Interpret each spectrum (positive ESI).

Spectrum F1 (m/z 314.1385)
peak_list = [(91.0536, 5, "C7H7+ benzyl/tropylium"), (93.0713, 4), (103.0530, 7, "C8H7+"), (105.0437, 5), (117.0336, 17, "C8H5O+"), (121.0633, 53), (122.0686, 5), (145.0275, 72, "C9H5O2+"), (146.0304, 5), (149.0583, 21, "C9H9O2+"), (163.0376, 5, "C9H7O3+ caffeoyl acylium"), (177.0541, 100, "C10H9O3+ feruloyl acylium"), (178.0582, 13)]
Assignment: C18H19NO4, seen as [M+H]+. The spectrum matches feruloyltyramine, COc1cc(C=CC(=O)NCCc2ccc(O)cc2)ccc1O (MSI level 2). Belongs to Phenols. Eluted at 4.2 min.

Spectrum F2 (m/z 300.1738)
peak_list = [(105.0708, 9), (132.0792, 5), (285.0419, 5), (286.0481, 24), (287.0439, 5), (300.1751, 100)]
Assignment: No annotation. Eluted at 5.1 min.

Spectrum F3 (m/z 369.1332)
peak_list = [(117.0331, 10, "C8H5O+"), (137.0583, 5, "C8H9O2+"), (145.0275, 56, "C9H5O2+"), (146.0319, 6), (149.0585, 10, "C9H9O2+"), (161.0591, 7, "C10H9O2+"), (177.0542, 100, "C10H9O3+"), (178.0576, 10), (253.0844, 9, "C16H13O3+"), (285.1126, 10, "C17H17O4+")]
Assignment: Neutral formula C21H20O6 ([M+H]+); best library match curcumin, SMILES COc1cc(C=CC(=O)CC(=O)C=Cc2ccc(O)c(OC)c2)ccc1O. Alternative with the same formula: COc1cc(C=CC(=O)C=C(O)C=Cc2ccc(O)c(OC)c2)ccc1O. (Phenylpropanoids and polyketides / Diarylheptanoids). Eluted at 5.1 min.

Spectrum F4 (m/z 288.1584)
peak_list = [(115.0535, 8, "C9H7+"), (137.0587, 32, "C8H9O2+"), (143.0483, 13, "C10H7O+"), (160.0508, 8), (161.0585, 6, "C10H9O2+"), (171.0430, 15, "C11H7O2+"), (175.0736, 9), (188.0481, 8), (203.0692, 100, "C12H11O3+"), (204.0722, 10), (288.1601, 15, "C17H22NO3+ precursor")]
Assignment: Ion formula C17H22NO3+; adduct and structure open. Likely class: Phenols. Eluted at 5.3 min.

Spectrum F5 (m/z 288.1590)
peak_list = [(115.0541, 17, "C9H7+"), (132.0593, 6), (135.0427, 4, "C8H7O2+"), (137.0587, 36, "C8H9O2+"), (143.0485, 16, "C10H7O+"), (147.0813, 5), (152.1057, 4, "C9H14NO+"), (160.0518, 9), (161.0587, 12, "C10H9O2+"), (171.0442, 19, "C11H7O2+"), (175.0718, 8), (188.0476, 9), (189.0538, 5, "C11H9O3+"), (201.0533, 10, "C12H9O3+"), (203.0703, 100, "C12H11O3+"), (204.0725, 13), (288.1599, 11, "C17H22NO3+ precursor")]
Assignment: Ion formula C17H22NO3+; adduct and structure open. Likely class: Phenols. Eluted at 5.3 min.

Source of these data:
Source given for the study: food metagenome
Acquired on: maXis
Method: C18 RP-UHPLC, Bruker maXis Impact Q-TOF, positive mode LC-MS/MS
Material: food and beverage
Extract: ethanol
Study: Global Foodomics dataset 3500
Keywords: food
